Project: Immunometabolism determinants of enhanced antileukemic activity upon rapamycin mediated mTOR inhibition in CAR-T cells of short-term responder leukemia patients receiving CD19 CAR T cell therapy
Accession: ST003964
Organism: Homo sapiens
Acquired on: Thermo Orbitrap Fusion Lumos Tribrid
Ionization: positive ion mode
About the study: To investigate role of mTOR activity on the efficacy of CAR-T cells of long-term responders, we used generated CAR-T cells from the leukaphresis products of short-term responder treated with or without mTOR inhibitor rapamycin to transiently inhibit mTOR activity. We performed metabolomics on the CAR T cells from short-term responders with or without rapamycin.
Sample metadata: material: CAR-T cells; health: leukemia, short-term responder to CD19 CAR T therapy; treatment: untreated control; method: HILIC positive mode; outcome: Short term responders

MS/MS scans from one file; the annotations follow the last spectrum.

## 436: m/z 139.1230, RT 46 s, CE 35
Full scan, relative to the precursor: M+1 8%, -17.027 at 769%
139.123   100% = C8H15N2+ (precursor);
83.060   45% = C4H7N2+ loss of C4H8;
123.091   24% = C7H11N2+ loss of CH4;
124.099   22%;
43.018   17%;
57.070   15% = C4H9+ loss of C4H6N2;
121.039   6%;
82.052   6%;
41.038   6% = C3H5+ loss of C5H10N2;
93.045   6%;
57.045   5% = C2H5N2+ loss of C6H10;
97.065   5%;
69.045   5% = C3H5N2+ loss of C5H10;
109.076   5% = C6H9N2+ loss of C2H6;
79.054   4% = C6H7+ loss of C2H8N2;
42.034   4% = C2H4N+ loss of C6H11N;
93.070   4% = C7H9+ loss of CH6N2;
96.068   3%;
95.049   3%;
121.101   2%;
62.068   2%;
111.055   2%
## 469: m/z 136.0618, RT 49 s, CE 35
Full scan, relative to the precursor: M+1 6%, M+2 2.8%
136.062   100% = C5H6N5+ (precursor);
119.035   27% = C5H3N4+ loss of NH3;
94.040   8% = C4H4N3+ loss of CH2N2;
92.024   7% = C4H2N3+ loss of CH4N2;
67.029   4% = C3H3N2+ loss of C2H3N3;
91.054   4%;
121.088   3%;
109.051   3% = C4H5N4+ loss of HCN;
55.029   2% = C2H3N2+ loss of C3H3N3;
82.040   1% = C3H4N3+ loss of C2H2N2;
93.057   1%;
65.013   1% = C3HN2+ loss of C2H5N3;
109.010   1%;
42.034   1%;
57.968   1%;
57.934   1%;
125.169   1%;
133.068   1%
## 471: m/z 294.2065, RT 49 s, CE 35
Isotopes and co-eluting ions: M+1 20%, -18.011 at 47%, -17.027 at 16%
57.070   100% = C4H9+;
85.028   54% = C4H5O2+;
193.122   48% = C12H17O2+;
221.117   34% = C13H17O3+ loss of C4H11N;
164.070   30% = C9H10NO2+;
133.101   28% = C10H13+;
172.800   26%;
71.054   24%;
65.987   22%
## 504: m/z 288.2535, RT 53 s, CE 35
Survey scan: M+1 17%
106.086   100% = C4H12NO2+;
88.075   72% = C4H10NO+;
70.065   18% = C4H8N+;
227.200   12% = C14H27O2+ loss of C2H7NO;
57.070   9% = C4H9+;
288.253   7% = C16H34NO3+ (precursor);
136.062   4%;
95.085   4% = C7H11+;
71.085   2% = C5H11+
## 516: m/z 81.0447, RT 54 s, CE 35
40.018   100% = C2H2N+ loss of C2H3N;
54.034   94% = C3H4N+ loss of HCN;
79.054   51%;
81.045   36% = C4H5N2+ (precursor);
41.038   28% = C3H5+ loss of CN2;
53.038   23%;
76.995   17%

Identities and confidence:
436 (139.1230): Ion formula C8H15N2+; adduct and structure open. Confidence 0.99.
469 (136.0618): Neutral formula C5H5N5 ([M+H]+); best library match Adenine, SMILES Nc1ncnc2[nH]cnc12. Belongs to Organoheterocyclic compounds > Imidazopyrimidines.
471 (294.2065): Ion formula C17H28NO3+; adduct and structure open.
504 (288.2535): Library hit: Lauryl diethanolamide; C16H33NO3; [M+H]+; C(O)CN(CCO)C(=O)CCCCCCCCCCC. The spectrum does not place double bonds or branches. Class: Lipids and lipid-like molecules / Fatty Acyls.
516 (81.0447): Ion formula C4H5N2+; adduct and structure open.
